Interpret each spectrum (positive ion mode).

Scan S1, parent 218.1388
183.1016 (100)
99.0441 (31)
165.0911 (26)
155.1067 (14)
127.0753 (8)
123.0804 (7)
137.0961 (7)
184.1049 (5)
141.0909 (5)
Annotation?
C10H20NO4+; most likely C10H16O4 as [M+NH4]+. No structure assigned. (p = 0.99). Observed at 93 s.
Structure candidates for C10H16O4 [M+NH4]+, most likely first: 6,9-dioxo-decanoic acid, CC(=O)CCC(=O)CCCCC(=O)O 0.18; not listed 0.82
Peak formulas, by exact mass: 99.0441 C5H7O2+ (C5H13NO2 lost); 127.0753 C7H11O2+ (C3H9NO2 lost); 137.0961 C9H13O+ (CH7NO3 lost); 141.0909 C8H13O2+ (C2H7NO2 lost); 155.1067 C9H15O2+ (CH5NO2 lost); 165.0911 C10H13O2+ (2 H2O + NH3 lost); 183.1016 C10H15O3+ (H2O + NH3 lost)

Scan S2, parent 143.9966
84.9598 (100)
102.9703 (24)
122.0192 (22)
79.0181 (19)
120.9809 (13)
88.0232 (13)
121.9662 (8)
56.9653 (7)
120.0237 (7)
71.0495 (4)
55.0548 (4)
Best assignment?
No confident match or formula. Observed at 93 s.

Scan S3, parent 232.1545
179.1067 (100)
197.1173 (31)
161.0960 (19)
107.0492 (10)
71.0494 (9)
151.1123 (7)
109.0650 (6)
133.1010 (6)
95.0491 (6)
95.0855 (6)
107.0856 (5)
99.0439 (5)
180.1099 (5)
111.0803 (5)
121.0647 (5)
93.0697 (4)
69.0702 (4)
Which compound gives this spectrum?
Level 3: related to the [M+NH4]+ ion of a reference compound, CC(C)(O)C1CC=C(CCO)C(O)C1, with +O -H2 (+13.9793 Da). So [M+NH4]+ of C11H18O4. The scaffold is a hypothesis. Observed at 94 s.
Peak formulas, by exact mass: 69.0702 C5H9+ (C6H13NO4 lost); 93.0697 C7H9+ (C4H13NO4 lost); 95.0491 C6H7O+ (C5H15NO3 lost); 95.0855 C7H11+ (C4H11NO4 lost); 107.0492 C7H7O+ (C4H15NO3 lost); 107.0856 C8H11+ (C3H11NO4 lost); 109.0650 C7H9O+ (C4H13NO3 lost); 121.0647 C8H9O+ (C3H13NO3 lost); 161.0960 C11H13O+ (H9NO3 lost); 179.1067 C11H15O2+ (2 H2O + NH3 lost); 197.1173 C11H17O3+ (H2O + NH3 lost)

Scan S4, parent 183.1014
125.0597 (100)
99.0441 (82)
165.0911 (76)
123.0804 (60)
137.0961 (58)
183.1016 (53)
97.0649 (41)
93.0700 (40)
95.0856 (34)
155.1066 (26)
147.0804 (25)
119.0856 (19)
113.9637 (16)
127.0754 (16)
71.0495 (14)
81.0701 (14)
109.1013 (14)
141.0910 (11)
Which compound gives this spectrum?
Ion formula C10H15O3+; adduct and structure open. (p = 1.00). Observed at 95 s.
Peak formulas, by exact mass: 71.0495 C4H7O+ (C6H8O2 lost); 81.0701 C6H9+ (C4H6O3 lost); 93.0700 C7H9+ (C3H6O3 lost); 95.0856 C7H11+ (C3H4O3 lost); 97.0649 C6H9O+ (C4H6O2 lost); 99.0441 C5H7O2+ (C5H8O lost); 109.1013 C8H13+ (C2H2O3 lost); 119.0856 C9H11+ (CH2O2 + H2O lost); 125.0597 C7H9O2+ (C3H6O lost); 127.0754 C7H11O2+ (C3H4O lost); 137.0961 C9H13O+ (CH2O2 lost); 141.0910 C8H13O2+ (C2H2O lost); 147.0804 C10H11O+ (2 H2O lost); 155.1066 C9H15O2+ (CO lost); 165.0911 C10H13O2+ (H2O lost); 183.1016 C10H15O3+ (precursor)

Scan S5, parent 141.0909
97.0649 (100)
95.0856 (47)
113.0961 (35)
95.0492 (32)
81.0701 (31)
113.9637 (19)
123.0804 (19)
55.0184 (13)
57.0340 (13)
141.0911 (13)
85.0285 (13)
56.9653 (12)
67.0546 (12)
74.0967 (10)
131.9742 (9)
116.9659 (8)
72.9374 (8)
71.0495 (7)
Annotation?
Ion formula C8H13O2+; adduct and structure open. (p = 0.99). Observed at 95 s.
Structure candidates for C8H12O2 [M+H]+, most likely first: CCCC=CC(=O)CC=O (in silico) 0.06; 5-oxooct-6-enal, CC=CC(=O)CCCC=O 0.04; not listed 0.90
Peak formulas, by exact mass: 55.0184 C3H3O+ (C5H10O lost); 57.0340 C3H5O+ (C5H8O lost); 67.0546 C5H7+ (C3H6O2 lost); 71.0495 C4H7O+ (C4H6O lost); 81.0701 C6H9+ (C2H4O2 lost); 85.0285 C4H5O2+ (C4H8 lost); 95.0492 C6H7O+ (C2H6O lost); 95.0856 C7H11+ (CH2O2 lost); 97.0649 C6H9O+ (C2H4O lost); 113.0961 C7H13O+ (CO lost); 141.0911 C8H13O2+ (precursor)

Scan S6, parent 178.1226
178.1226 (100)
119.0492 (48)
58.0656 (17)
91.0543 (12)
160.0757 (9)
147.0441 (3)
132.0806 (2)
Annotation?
Ion formula C11H16NO+; adduct and structure open. (p = 1.00). Observed at 95 s.
Structure candidates for C11H16NO [M]+, most likely first: (2-formylphenyl)methyl-trimethylazanium, C[N+](C)(C)Cc1ccccc1C=O 0.16; trimethyl(phenacyl)azanium, C[N+](C)(C)CC(=O)c1ccccc1 0.09; (3-formylphenyl)methyl-trimethylazanium, C[N+](C)(C)Cc1cccc(C=O)c1 0.06; not listed 0.69
Peak formulas, by exact mass: 58.0656 C3H8N+ (C8H8O lost); 91.0543 C7H7+ (C4H9NO lost); 119.0492 C8H7O+ (C3H9N lost); 132.0806 C9H10N+ (C2H6O lost); 178.1226 C11H16NO+ (precursor)

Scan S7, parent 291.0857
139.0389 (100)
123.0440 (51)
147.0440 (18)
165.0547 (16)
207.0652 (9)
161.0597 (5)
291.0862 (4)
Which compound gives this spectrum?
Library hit: epicatechin; C15H14O6; [M+H]+; Oc1cc(O)c2c(c1)OC(c1ccc(O)c(O)c1)C(O)C2. Could also be 3`,4,4`,5,7-Pentahydroxyflavan (Oc1cc(O)c2c(c1)OC(c1ccc(O)c(O)c1)CC2O). Class: Phenylpropanoids and polyketides > Flavonoids. Observed at 99 s.
Peak formulas, by exact mass: 123.0440 C7H7O2+ (C8H8O4 lost); 139.0389 C7H7O3+ (C8H8O3 lost); 147.0440 C9H7O2+ (C6H8O4 lost); 161.0597 C10H9O2+ (C5H6O4 lost); 165.0547 C9H9O3+ (C6H6O3 lost); 207.0652 C11H11O4+ (C4H4O2 lost); 291.0862 C15H15O6+ (precursor)

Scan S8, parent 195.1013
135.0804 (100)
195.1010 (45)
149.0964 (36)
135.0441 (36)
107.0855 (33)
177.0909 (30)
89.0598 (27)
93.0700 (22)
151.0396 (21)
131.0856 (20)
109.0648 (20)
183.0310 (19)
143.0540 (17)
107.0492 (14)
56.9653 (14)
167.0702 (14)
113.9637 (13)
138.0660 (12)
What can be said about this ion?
Ion formula C11H15O3+; adduct and structure open. (p = 1.00). Observed at 100 s.
Peak formulas, by exact mass: 93.0700 C7H9+ (C4H6O3 lost); 107.0492 C7H7O+ (C4H8O2 lost); 107.0855 C8H11+ (C3H4O3 lost); 109.0648 C7H9O+ (C4H6O2 lost); 131.0856 C10H11+ (CH2O2 + H2O lost); 135.0441 C8H7O2+ (C3H8O lost); 135.0804 C9H11O+ (C2H4O2 lost); 149.0964 C10H13O+ (CH2O2 lost); 151.0396 C8H7O3+ (C3H8 lost); 167.0702 C9H11O3+ (C2H4 lost); 177.0909 C11H13O2+ (H2O lost); 195.1010 C11H15O3+ (precursor)

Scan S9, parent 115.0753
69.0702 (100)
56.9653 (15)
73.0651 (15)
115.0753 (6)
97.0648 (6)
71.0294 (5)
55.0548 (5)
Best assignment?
C6H11O2+; most likely C6H10O2 as [M+H]+. No structure assigned. Likely class: Lactones. (p = 0.96). Observed at 100 s.
Structure candidates for C6H10O2 [M+H]+, most likely first: Caprolactone, O=C1CCCCCO1 0.26; 5-Hexanolide, CC1CCCC(=O)O1 0.05; Gamma-Caprolactone, CCC1CCC(=O)O1 0.04; not listed 0.65
Peak formulas, by exact mass: 55.0548 C4H7+ (C2H4O2 lost); 69.0702 C5H9+ (CH2O2 lost); 73.0651 C4H9O+ (C2H2O lost); 97.0648 C6H9O+ (H2O lost); 115.0753 C6H11O2+ (precursor)

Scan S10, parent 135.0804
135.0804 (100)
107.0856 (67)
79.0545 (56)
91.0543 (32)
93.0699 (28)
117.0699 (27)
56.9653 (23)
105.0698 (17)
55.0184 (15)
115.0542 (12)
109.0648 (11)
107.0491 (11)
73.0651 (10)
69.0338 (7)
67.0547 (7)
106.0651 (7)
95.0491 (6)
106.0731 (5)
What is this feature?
Ion formula C9H11O+; adduct and structure open. (p = 1.00). Observed at 109 s.
Peak formulas, by exact mass: 55.0184 C3H3O+ (C6H8 lost); 67.0547 C5H7+ (C4H4O lost); 69.0338 C4H5O+ (C5H6 lost); 79.0545 C6H7+ (C3H4O lost); 91.0543 C7H7+ (C2H4O lost); 93.0699 C7H9+ (C2H2O lost); 95.0491 C6H7O+ (C3H4 lost); 105.0698 C8H9+ (CH2O lost); 107.0491 C7H7O+ (C2H4 lost); 107.0856 C8H11+ (CO lost); 109.0648 C7H9O+ (C2H2 lost); 117.0699 C9H9+ (H2O lost); 135.0804 C9H11O+ (precursor)

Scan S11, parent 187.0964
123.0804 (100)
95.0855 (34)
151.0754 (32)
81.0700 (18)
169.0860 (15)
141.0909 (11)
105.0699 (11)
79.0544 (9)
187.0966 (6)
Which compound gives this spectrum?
Ion formula C9H15O4+; adduct and structure open. (p = 1.00). Observed at 111 s.
Peak formulas, by exact mass: 79.0544 C6H7+ (C3H8O4 lost); 81.0700 C6H9+ (C3H6O4 lost); 95.0855 C7H11+ (C2H4O4 lost); 105.0699 C8H9+ (CH6O4 lost); 141.0909 C8H13O2+ (CH2O2 lost); 151.0754 C9H11O2+ (2 H2O lost); 169.0860 C9H13O3+ (H2O lost); 187.0966 C9H15O4+ (precursor)

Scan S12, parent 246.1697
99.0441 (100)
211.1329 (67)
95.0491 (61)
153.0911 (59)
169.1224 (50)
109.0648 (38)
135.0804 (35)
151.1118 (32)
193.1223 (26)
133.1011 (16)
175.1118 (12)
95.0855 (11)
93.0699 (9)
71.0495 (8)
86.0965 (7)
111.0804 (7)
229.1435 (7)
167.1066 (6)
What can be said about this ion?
Ion formula C12H24NO4+; adduct and structure open. (p = 1.00). Observed at 112 s.
Peak formulas, by exact mass: 71.0495 C4H7O+ (C8H17NO3 lost); 93.0699 C7H9+ (C5H15NO4 lost); 95.0491 C6H7O+ (C6H17NO3 lost); 95.0855 C7H11+ (C5H13NO4 lost); 99.0441 C5H7O2+ (C7H17NO2 lost); 109.0648 C7H9O+ (C5H15NO3 lost); 111.0804 C7H11O+ (C5H13NO3 lost); 135.0804 C9H11O+ (C3H13NO3 lost); 151.1118 C10H15O+ (C2H9NO3 lost); 153.0911 C9H13O2+ (C3H11NO2 lost); 167.1066 C10H15O2+ (C2H9NO2 lost); 169.1224 C10H17O2+ (C2H7NO2 lost); 175.1118 C12H15O+ (H9NO3 lost); 193.1223 C12H17O2+ (2 H2O + NH3 lost); 211.1329 C12H19O3+ (H2O + NH3 lost); 229.1435 C12H21O4+ (NH3 lost)

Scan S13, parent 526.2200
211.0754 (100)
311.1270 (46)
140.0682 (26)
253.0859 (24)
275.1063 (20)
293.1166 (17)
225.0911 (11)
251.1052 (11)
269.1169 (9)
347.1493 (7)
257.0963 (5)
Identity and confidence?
Not annotated. Observed at 114 s.

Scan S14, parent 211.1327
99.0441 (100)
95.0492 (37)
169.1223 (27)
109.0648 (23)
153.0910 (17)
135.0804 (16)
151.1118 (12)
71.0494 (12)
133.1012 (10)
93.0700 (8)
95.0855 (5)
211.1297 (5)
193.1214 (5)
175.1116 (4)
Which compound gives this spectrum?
Ion formula C12H19O3+; adduct and structure open. (p = 1.00). Observed at 116 s.
Peak formulas, by exact mass: 71.0494 C4H7O+ (C8H12O2 lost); 93.0700 C7H9+ (C5H10O3 lost); 95.0492 C6H7O+ (C6H12O2 lost); 95.0855 C7H11+ (C5H8O3 lost); 99.0441 C5H7O2+ (C7H12O lost); 109.0648 C7H9O+ (C5H10O2 lost); 135.0804 C9H11O+ (C3H8O2 lost); 151.1118 C10H15O+ (C2H4O2 lost); 153.0910 C9H13O2+ (C3H6O lost); 169.1223 C10H17O2+ (C2H2O lost); 175.1116 C12H15O+ (2 H2O lost); 193.1214 C12H17O2+ (H2O lost)

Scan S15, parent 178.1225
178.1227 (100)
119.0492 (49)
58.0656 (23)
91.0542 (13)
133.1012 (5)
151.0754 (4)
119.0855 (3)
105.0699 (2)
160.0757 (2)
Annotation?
Ion formula C11H16NO+; adduct and structure open. (p = 1.00). Observed at 116 s.
Structure candidates for C11H16NO [M]+, most likely first: (2-formylphenyl)methyl-trimethylazanium, C[N+](C)(C)Cc1ccccc1C=O 0.16; trimethyl(phenacyl)azanium, C[N+](C)(C)CC(=O)c1ccccc1 0.09; (3-formylphenyl)methyl-trimethylazanium, C[N+](C)(C)Cc1cccc(C=O)c1 0.06; not listed 0.69
Peak formulas, by exact mass: 58.0656 C3H8N+ (C8H8O lost); 91.0542 C7H7+ (C4H9NO lost); 105.0699 C8H9+ (C3H7NO lost); 119.0492 C8H7O+ (C3H9N lost); 119.0855 C9H11+ (C2H5NO lost); 178.1227 C11H16NO+ (precursor)

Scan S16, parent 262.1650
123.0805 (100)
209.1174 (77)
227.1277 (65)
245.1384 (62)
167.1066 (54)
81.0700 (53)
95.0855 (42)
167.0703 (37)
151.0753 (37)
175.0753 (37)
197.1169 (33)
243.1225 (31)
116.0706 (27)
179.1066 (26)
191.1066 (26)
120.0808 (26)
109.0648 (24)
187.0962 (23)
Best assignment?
Ion formula C12H24NO5+; adduct and structure open. (p = 1.00). Observed at 119 s.
Peak formulas, by exact mass: 81.0700 C6H9+ (C6H15NO5 lost); 95.0855 C7H11+ (C5H13NO5 lost); 109.0648 C7H9O+ (C5H15NO4 lost); 151.0753 C9H11O2+ (C3H13NO3 lost); 167.0703 C9H11O3+ (C3H13NO2 lost); 167.1066 C10H15O2+ (C2H9NO3 lost); 179.1066 C11H15O2+ (CH9NO3 lost); 187.0962 C9H15O4+ (C3H9NO lost); 191.1066 C12H15O2+ (H9NO3 lost); 197.1169 C11H17O3+ (CH7NO2 lost); 209.1174 C12H17O3+ (2 H2O + NH3 lost); 227.1277 C12H19O4+ (H2O + NH3 lost); 245.1384 C12H21O5+ (NH3 lost)

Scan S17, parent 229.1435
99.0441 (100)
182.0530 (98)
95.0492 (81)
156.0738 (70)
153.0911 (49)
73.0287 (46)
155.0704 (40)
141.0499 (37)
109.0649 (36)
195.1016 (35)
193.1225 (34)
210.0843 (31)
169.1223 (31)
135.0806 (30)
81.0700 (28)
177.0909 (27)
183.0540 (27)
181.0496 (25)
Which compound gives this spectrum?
C12H21O4+; most likely C12H20O4 as [M+H]+. No structure assigned. (p = 0.96). Observed at 119 s.
Peak formulas, by exact mass: 73.0287 C3H5O2+ (C9H16O2 lost); 81.0700 C6H9+ (C6H12O4 lost); 95.0492 C6H7O+ (C6H14O3 lost); 99.0441 C5H7O2+ (C7H14O2 lost); 109.0649 C7H9O+ (C5H12O3 lost); 135.0806 C9H11O+ (C3H10O3 lost); 153.0911 C9H13O2+ (C3H8O2 lost); 155.0704 C8H11O3+ (C4H10O lost); 169.1223 C10H17O2+ (C2H4O2 lost); 177.0909 C11H13O2+ (CH8O2 lost); 193.1225 C12H17O2+ (2 H2O lost); 195.1016 C11H15O3+ (CH6O lost)

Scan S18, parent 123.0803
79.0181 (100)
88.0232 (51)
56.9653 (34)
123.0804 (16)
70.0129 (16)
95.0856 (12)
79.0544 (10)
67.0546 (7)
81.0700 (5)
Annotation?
C8H11O+; most likely C8H10O as [M+H]+. No structure assigned. (p = 0.98). Observed at 121 s.
Peak formulas, by exact mass: 67.0546 C5H7+ (C3H4O lost); 79.0181 C5H3O+ (C3H8 lost); 79.0544 C6H7+ (C2H4O lost); 81.0700 C6H9+ (C2H2O lost); 95.0856 C7H11+ (CO lost)

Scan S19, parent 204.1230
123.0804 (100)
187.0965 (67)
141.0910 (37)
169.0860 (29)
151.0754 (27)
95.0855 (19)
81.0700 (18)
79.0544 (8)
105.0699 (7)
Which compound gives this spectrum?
Ion formula C9H18NO4+; adduct and structure open. (p = 1.00). Observed at 122 s.
Peak formulas, by exact mass: 79.0544 C6H7+ (C3H11NO4 lost); 81.0700 C6H9+ (C3H9NO4 lost); 95.0855 C7H11+ (C2H7NO4 lost); 105.0699 C8H9+ (CH9NO4 lost); 141.0910 C8H13O2+ (CH5NO2 lost); 151.0754 C9H11O2+ (2 H2O + NH3 lost); 169.0860 C9H13O3+ (H2O + NH3 lost); 187.0965 C9H15O4+ (NH3 lost)

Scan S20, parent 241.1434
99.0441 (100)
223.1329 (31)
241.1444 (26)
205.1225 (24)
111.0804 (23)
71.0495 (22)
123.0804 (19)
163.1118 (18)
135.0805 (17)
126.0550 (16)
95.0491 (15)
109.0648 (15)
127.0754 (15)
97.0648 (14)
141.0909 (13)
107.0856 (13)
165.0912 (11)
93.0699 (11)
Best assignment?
Ion formula C13H21O4+; adduct and structure open. (p = 0.99). Observed at 123 s.
Peak formulas, by exact mass: 71.0495 C4H7O+ (C9H14O3 lost); 93.0699 C7H9+ (C6H12O4 lost); 95.0491 C6H7O+ (C7H14O3 lost); 97.0648 C6H9O+ (C7H12O3 lost); 99.0441 C5H7O2+ (C8H14O2 lost); 107.0856 C8H11+ (C5H10O4 lost); 109.0648 C7H9O+ (C6H12O3 lost); 111.0804 C7H11O+ (C6H10O3 lost); 127.0754 C7H11O2+ (C6H10O2 lost); 135.0805 C9H11O+ (C4H10O3 lost); 141.0909 C8H13O2+ (C5H8O2 lost); 163.1118 C11H15O+ (C2H6O3 lost); 165.0912 C10H13O2+ (C3H8O2 lost); 205.1225 C13H17O2+ (2 H2O lost); 223.1329 C13H19O3+ (H2O lost); 241.1444 C13H21O4+ (precursor)

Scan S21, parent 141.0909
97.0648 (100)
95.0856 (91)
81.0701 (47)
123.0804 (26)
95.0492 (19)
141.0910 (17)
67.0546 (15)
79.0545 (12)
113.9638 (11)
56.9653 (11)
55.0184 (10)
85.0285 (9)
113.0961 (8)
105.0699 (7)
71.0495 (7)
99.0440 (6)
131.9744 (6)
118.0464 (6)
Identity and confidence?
Ion formula C8H13O2+; adduct and structure open. (p = 1.00). Observed at 127 s.
Peak formulas, by exact mass: 55.0184 C3H3O+ (C5H10O lost); 67.0546 C5H7+ (C3H6O2 lost); 71.0495 C4H7O+ (C4H6O lost); 79.0545 C6H7+ (C2H6O2 lost); 81.0701 C6H9+ (C2H4O2 lost); 85.0285 C4H5O2+ (C4H8 lost); 95.0492 C6H7O+ (C2H6O lost); 95.0856 C7H11+ (CH2O2 lost); 97.0648 C6H9O+ (C2H4O lost); 99.0440 C5H7O2+ (C3H6 lost); 105.0699 C8H9+ (2 H2O lost); 113.0961 C7H13O+ (CO lost); 141.0910 C8H13O2+ (precursor)

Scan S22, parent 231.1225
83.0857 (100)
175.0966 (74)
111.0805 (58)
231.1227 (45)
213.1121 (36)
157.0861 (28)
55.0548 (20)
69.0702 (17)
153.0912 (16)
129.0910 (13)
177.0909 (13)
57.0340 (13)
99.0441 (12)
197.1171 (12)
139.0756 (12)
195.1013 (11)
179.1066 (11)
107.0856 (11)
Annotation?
C11H19O5+; most likely C11H18O5 as [M+H]+. No structure assigned. (p = 0.87). Observed at 127 s.
Structure candidates for C11H18O5 [M+H]+, most likely first: 8-(oxiran-2-ylmethoxy)-8-oxooctanoic acid, O=C(O)CCCCCCC(=O)OCC1CO1 0.28; not listed 0.72
Peak formulas, by exact mass: 55.0548 C4H7+ (C7H12O5 lost); 57.0340 C3H5O+ (C8H14O4 lost); 69.0702 C5H9+ (C6H10O5 lost); 83.0857 C6H11+ (C5H8O5 lost); 99.0441 C5H7O2+ (C6H12O3 lost); 107.0856 C8H11+ (C3H8O5 lost); 111.0805 C7H11O+ (C4H8O4 lost); 129.0910 C7H13O2+ (C4H6O3 lost); 139.0756 C8H11O2+ (C3H8O3 lost); 153.0912 C9H13O2+ (C2H6O3 lost); 157.0861 C8H13O3+ (C3H6O2 lost); 175.0966 C8H15O4+ (C3H4O lost); 177.0909 C11H13O2+ (3 H2O lost); 195.1013 C11H15O3+ (2 H2O lost); 213.1121 C11H17O4+ (H2O lost); 231.1227 C11H19O5+ (precursor)

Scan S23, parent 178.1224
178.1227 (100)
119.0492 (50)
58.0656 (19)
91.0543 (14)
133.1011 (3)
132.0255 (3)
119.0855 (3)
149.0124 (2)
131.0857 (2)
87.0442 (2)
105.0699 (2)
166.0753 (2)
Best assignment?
Ion formula C11H16NO+; adduct and structure open. (p = 1.00). Observed at 127 s.
Structure candidates for C11H16NO [M]+, most likely first: (2-formylphenyl)methyl-trimethylazanium, C[N+](C)(C)Cc1ccccc1C=O 0.16; trimethyl(phenacyl)azanium, C[N+](C)(C)CC(=O)c1ccccc1 0.09; (3-formylphenyl)methyl-trimethylazanium, C[N+](C)(C)Cc1cccc(C=O)c1 0.06; not listed 0.69
Peak formulas, by exact mass: 58.0656 C3H8N+ (C8H8O lost); 91.0543 C7H7+ (C4H9NO lost); 105.0699 C8H9+ (C3H7NO lost); 119.0492 C8H7O+ (C3H9N lost); 119.0855 C9H11+ (C2H5NO lost); 131.0857 C10H11+ (CH5NO lost); 178.1227 C11H16NO+ (precursor)

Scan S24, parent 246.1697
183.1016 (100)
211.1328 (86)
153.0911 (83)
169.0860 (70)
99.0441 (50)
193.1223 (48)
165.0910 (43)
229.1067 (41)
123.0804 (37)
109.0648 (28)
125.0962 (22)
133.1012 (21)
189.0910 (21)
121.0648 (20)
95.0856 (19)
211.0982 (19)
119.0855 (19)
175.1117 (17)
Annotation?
C12H24NO4+; most likely C12H20O4 as [M+NH4]+. No structure assigned. (p = 0.98). Observed at 129 s.
Peak formulas, by exact mass: 95.0856 C7H11+ (C5H13NO4 lost); 99.0441 C5H7O2+ (C7H17NO2 lost); 109.0648 C7H9O+ (C5H15NO3 lost); 119.0855 C9H11+ (C3H13NO4 lost); 121.0648 C8H9O+ (C4H15NO3 lost); 153.0911 C9H13O2+ (C3H11NO2 lost); 165.0910 C10H13O2+ (C2H11NO2 lost); 169.0860 C9H13O3+ (C3H11NO lost); 175.1117 C12H15O+ (H9NO3 lost); 183.1016 C10H15O3+ (C2H9NO lost); 193.1223 C12H17O2+ (2 H2O + NH3 lost); 211.1328 C12H19O3+ (H2O + NH3 lost)

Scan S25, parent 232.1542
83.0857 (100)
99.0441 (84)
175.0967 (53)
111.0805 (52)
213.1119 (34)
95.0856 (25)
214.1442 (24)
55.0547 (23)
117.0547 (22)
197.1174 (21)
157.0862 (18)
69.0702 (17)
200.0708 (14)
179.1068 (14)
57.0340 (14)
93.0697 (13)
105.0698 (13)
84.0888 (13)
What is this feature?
Ion formula C11H22NO4+; adduct and structure open. (p = 1.00). Observed at 132 s.
Peak formulas, by exact mass: 55.0547 C4H7+ (C7H15NO4 lost); 57.0340 C3H5O+ (C8H17NO3 lost); 69.0702 C5H9+ (C6H13NO4 lost); 83.0857 C6H11+ (C5H11NO4 lost); 93.0697 C7H9+ (C4H13NO4 lost); 95.0856 C7H11+ (C4H11NO4 lost); 99.0441 C5H7O2+ (C6H15NO2 lost); 105.0698 C8H9+ (C3H13NO4 lost); 111.0805 C7H11O+ (C4H11NO3 lost); 117.0547 C5H9O3+ (C6H13NO lost); 157.0862 C8H13O3+ (C3H9NO lost); 175.0967 C8H15O4+ (C3H7N lost); 179.1068 C11H15O2+ (2 H2O + NH3 lost); 197.1174 C11H17O3+ (H2O + NH3 lost); 214.1442 C11H20NO3+ (H2O lost)

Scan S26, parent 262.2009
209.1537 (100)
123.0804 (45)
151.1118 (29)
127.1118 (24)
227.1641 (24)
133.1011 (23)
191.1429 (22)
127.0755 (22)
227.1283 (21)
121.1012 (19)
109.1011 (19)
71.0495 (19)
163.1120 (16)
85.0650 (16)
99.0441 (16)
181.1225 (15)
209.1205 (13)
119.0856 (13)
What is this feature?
C13H28NO4+; most likely C13H24O4 as [M+NH4]+. No structure assigned. (p = 0.90). Observed at 134 s.
Peak formulas, by exact mass: 71.0495 C4H7O+ (C9H21NO3 lost); 85.0650 C5H9O+ (C8H19NO3 lost); 99.0441 C5H7O2+ (C8H21NO2 lost); 109.1011 C8H13+ (C5H15NO4 lost); 119.0856 C9H11+ (C4H17NO4 lost); 127.0755 C7H11O2+ (C6H17NO2 lost); 127.1118 C8H15O+ (C5H13NO3 lost); 151.1118 C10H15O+ (C3H13NO3 lost); 163.1120 C11H15O+ (C2H13NO3 lost); 181.1225 C11H17O2+ (C2H11NO2 lost); 191.1429 C13H19O+ (H9NO3 lost); 209.1537 C13H21O2+ (2 H2O + NH3 lost); 227.1641 C13H23O3+ (H2O + NH3 lost)

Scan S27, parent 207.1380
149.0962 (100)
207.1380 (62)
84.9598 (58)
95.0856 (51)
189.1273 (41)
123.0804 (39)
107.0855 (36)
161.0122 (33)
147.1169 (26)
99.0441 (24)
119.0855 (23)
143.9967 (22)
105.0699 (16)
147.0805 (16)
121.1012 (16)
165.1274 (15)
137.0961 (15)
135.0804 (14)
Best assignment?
Ion formula C13H19O2+; adduct and structure open. (p = 1.00). Observed at 136 s.
Peak formulas, by exact mass: 95.0856 C7H11+ (C6H8O2 lost); 99.0441 C5H7O2+ (C8H12 lost); 105.0699 C8H9+ (C5H10O2 lost); 107.0855 C8H11+ (C5H8O2 lost); 119.0855 C9H11+ (C4H8O2 lost); 135.0804 C9H11O+ (C4H8O lost); 137.0961 C9H13O+ (C4H6O lost); 147.0805 C10H11O+ (C3H8O lost); 147.1169 C11H15+ (C2H4O2 lost); 149.0962 C10H13O+ (C3H6O lost); 165.1274 C11H17O+ (C2H2O lost); 189.1273 C13H17O+ (H2O lost); 207.1380 C13H19O2+ (precursor)

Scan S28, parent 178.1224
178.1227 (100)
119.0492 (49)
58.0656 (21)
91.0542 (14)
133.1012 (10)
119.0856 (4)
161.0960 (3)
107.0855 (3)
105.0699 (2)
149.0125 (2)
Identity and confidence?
Ion formula C11H16NO+; adduct and structure open. (p = 1.00). Observed at 138 s.
Structure candidates for C11H16NO [M]+, most likely first: (2-formylphenyl)methyl-trimethylazanium, C[N+](C)(C)Cc1ccccc1C=O 0.16; trimethyl(phenacyl)azanium, C[N+](C)(C)CC(=O)c1ccccc1 0.09; (3-formylphenyl)methyl-trimethylazanium, C[N+](C)(C)Cc1cccc(C=O)c1 0.06; not listed 0.69
Peak formulas, by exact mass: 58.0656 C3H8N+ (C8H8O lost); 91.0542 C7H7+ (C4H9NO lost); 105.0699 C8H9+ (C3H7NO lost); 107.0855 C8H11+ (C3H5NO lost); 119.0492 C8H7O+ (C3H9N lost); 119.0856 C9H11+ (C2H5NO lost); 161.0960 C11H13O+ (NH3 lost); 178.1227 C11H16NO+ (precursor)

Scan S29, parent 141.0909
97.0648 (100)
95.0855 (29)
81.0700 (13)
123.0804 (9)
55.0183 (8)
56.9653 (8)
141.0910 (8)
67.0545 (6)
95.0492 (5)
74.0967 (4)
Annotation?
Ion formula C8H13O2+; adduct and structure open. (p = 1.00). Observed at 139 s.
Peak formulas, by exact mass: 55.0183 C3H3O+ (C5H10O lost); 67.0545 C5H7+ (C3H6O2 lost); 81.0700 C6H9+ (C2H4O2 lost); 95.0492 C6H7O+ (C2H6O lost); 95.0855 C7H11+ (CH2O2 lost); 97.0648 C6H9O+ (C2H4O lost); 141.0910 C8H13O2+ (precursor)

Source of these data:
Sample origin: Homo sapiens
Acquired on: Q Exactive
Study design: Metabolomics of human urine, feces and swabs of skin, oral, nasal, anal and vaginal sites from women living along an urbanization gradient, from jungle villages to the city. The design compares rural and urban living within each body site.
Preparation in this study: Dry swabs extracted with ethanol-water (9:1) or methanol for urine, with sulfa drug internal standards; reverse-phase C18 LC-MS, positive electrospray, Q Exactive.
Sample: clinical group: healthy; method: C18 positive ESI, Q Exactive; material: anal region; extract: ethanol-water (9:1)
Dataset: Amerindians UrbanizationGradient
Keywords: feces, urine, skin, urban
MassIVE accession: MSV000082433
